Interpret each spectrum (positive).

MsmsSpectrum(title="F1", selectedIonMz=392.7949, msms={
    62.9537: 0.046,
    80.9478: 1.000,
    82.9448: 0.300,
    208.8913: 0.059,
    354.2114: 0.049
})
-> Unknown. Eluted at 8.5 min. CE 50.

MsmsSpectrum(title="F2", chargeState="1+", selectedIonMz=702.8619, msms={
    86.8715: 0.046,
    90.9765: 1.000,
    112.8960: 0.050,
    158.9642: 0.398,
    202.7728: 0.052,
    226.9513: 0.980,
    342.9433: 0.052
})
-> No confident match or formula. Eluted at 8.5 min. CE 50.

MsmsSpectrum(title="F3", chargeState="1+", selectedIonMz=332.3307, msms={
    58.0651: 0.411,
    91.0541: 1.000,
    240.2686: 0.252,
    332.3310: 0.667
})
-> Benzyl-dimethyl-tetradecylammonium, CCCCCCCCCCCCCC[N+](C)(C)Cc1ccccc1 or a close isomer (C23H42N, [M]+). Class: Benzene and substituted derivatives. (p = 0.97). Eluted at 8.6 min. CE 50.
Peak formulas, by exact mass: 332.3310 C23H42N+ (precursor) | 240.2686 C16H34N+ (loss of C7H8) | 91.0541 C7H7+ | 58.0651 C3H8N+
Ranked candidates for C23H42N [M]+: 0.97 Benzyl-dimethyl-tetradecylammonium, CCCCCCCCCCCCCC[N+](C)(C)Cc1ccccc1 | 0.03 other

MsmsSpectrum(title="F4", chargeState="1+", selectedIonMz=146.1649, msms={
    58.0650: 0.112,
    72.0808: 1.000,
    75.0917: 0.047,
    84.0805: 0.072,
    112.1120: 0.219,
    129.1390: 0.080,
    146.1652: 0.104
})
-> spermidine, C7H19N3, [M+H]+, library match (level 2). SMILES NCCCCNCCCN. Belongs to Organic nitrogen compounds > Organonitrogen compounds. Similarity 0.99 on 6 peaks. Eluted at 8.5 min. CE 50.
Peak formulas, by exact mass: 146.1652 C7H20N3+ (precursor) | 129.1390 C7H17N2+ (loss of NH3) | 75.0917 C3H11N2+ (loss of C4H9N) | 72.0808 C4H10N+ (piece *CCCCN) | 58.0650 C3H8N+ (loss of C4H12N2)

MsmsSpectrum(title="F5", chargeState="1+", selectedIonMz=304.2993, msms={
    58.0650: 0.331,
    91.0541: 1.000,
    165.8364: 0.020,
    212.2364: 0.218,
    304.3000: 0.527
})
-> Benzododecinium, CCCCCCCCCCCC[N+](C)(C)Cc1ccccc1 or a close isomer (C21H38N, [M]+). Class: Benzene and substituted derivatives. (p = 0.97). Eluted at 8.5 min. CE 50.
Peak formulas, by exact mass: 304.3000 C21H38N+ (precursor) | 212.2364 C14H30N+ (loss of C7H8) | 91.0541 C7H7+ | 58.0650 C3H8N+
Ranked candidates for C21H38N [M]+: 0.97 Benzododecinium, CCCCCCCCCCCC[N+](C)(C)Cc1ccccc1 | 0.03 other

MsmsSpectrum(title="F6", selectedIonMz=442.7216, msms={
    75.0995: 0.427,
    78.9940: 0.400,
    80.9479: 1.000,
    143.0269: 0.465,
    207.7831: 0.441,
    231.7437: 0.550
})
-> Unknown. Eluted at 8.5 min. CE 50.

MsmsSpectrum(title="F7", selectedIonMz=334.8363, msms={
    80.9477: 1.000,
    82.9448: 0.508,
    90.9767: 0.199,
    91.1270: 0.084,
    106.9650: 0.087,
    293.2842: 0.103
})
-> No annotation. Eluted at 8.5 min. CE 50.

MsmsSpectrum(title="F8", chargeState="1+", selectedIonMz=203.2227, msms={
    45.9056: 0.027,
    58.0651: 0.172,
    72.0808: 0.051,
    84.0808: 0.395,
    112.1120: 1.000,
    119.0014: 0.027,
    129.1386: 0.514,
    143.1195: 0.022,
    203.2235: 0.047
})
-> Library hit: Spermine; C10H26N4; [M+H]+; C(CCN)NCCCCNCCCN. (Organic nitrogen compounds > Organonitrogen compounds). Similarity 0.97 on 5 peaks. Eluted at 8.5 min. CE 50.
Peak formulas, by exact mass: 203.2235 C10H27N4+ (precursor) | 129.1386 C7H17N2+ (piece *CCCCNCCCN) | 84.0808 C5H10N+ | 72.0808 C4H10N+ | 58.0651 C3H8N+

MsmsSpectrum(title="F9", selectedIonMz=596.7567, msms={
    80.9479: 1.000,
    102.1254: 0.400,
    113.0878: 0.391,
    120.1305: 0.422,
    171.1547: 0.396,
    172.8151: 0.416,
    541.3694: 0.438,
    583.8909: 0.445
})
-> Not annotated. Eluted at 8.5 min. CE 50.

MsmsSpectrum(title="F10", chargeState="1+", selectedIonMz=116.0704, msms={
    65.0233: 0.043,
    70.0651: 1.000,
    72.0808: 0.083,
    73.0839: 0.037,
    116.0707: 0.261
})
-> Proline, O=C(O)C1CCCN1; C5H9NO2, [M+H]+. No standard was run. Class: Carboxylic acids and derivatives. (p = 0.96). Eluted at 8.5 min. CE 50.
Peak formulas, by exact mass: 116.0707 C5H10NO2+ (precursor) | 72.0808 C4H10N+ (loss of CO2) | 70.0651 C4H8N+ pyrrolinium (proline/pyrrolidine immonium)
Ranked candidates for C5H9NO2 [M+H]+: 0.96 Proline, O=C(O)C1CCCN1 | 0.04 other

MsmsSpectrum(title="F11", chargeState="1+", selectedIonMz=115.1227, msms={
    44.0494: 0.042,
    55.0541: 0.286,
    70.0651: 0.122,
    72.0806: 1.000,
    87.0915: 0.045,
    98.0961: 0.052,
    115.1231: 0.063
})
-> Likely formula C6H14N2 ([M+H]+, ion C6H15N2+). (p = 0.74). Eluted at 8.5 min. CE 50.
Peak formulas, by exact mass: 115.1231 C6H15N2+ (precursor) | 98.0961 C6H12N+ (loss of NH3) | 87.0915 C4H11N2+ (loss of C2H4) | 72.0806 C4H10N+ (loss of C2H5N) | 70.0651 C4H8N+ (loss of C2H7N) | 55.0541 C4H7+ (loss of C2H8N2) | 44.0494 C2H6N+ (loss of C4H9N)
Ranked candidates for C6H14N2 [M+H]+: 0.05 2,4,5-trimethylimidazolidine, CC1NC(C)C(C)N1 | 0.04 2-methyl-1,3-diazepane, CC1NCCCCN1 | 0.04 N'-ethenylbutane-1,4-diamine, C=CNCCCCN | 0.03 2-(aziridin-1-yl)-2-methylpropan-1-amine, CC(C)(CN)N1CC1 | 0.84 other

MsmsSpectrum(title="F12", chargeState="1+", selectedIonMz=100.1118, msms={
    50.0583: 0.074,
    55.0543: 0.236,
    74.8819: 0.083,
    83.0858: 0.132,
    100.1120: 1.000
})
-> The ion is C6H14N+. (p = 1.00). Eluted at 8.4 min. CE 50.
Peak formulas, by exact mass: 100.1120 C6H14N+ (precursor) | 83.0858 C6H11+ (loss of NH3) | 55.0543 C4H7+ (loss of C2H7N)

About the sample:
Species: Homo sapiens (uninfected)
MS platform: Thermo Orbitrap Exploris 240
This injection: time: 12 h; health: uninfected; material: red blood cells; dose: 41 µM; chromatography: HILIC; Atlantis Premier BEH Z-HILIC (100 x 2.1mm, 1.7um)
Title: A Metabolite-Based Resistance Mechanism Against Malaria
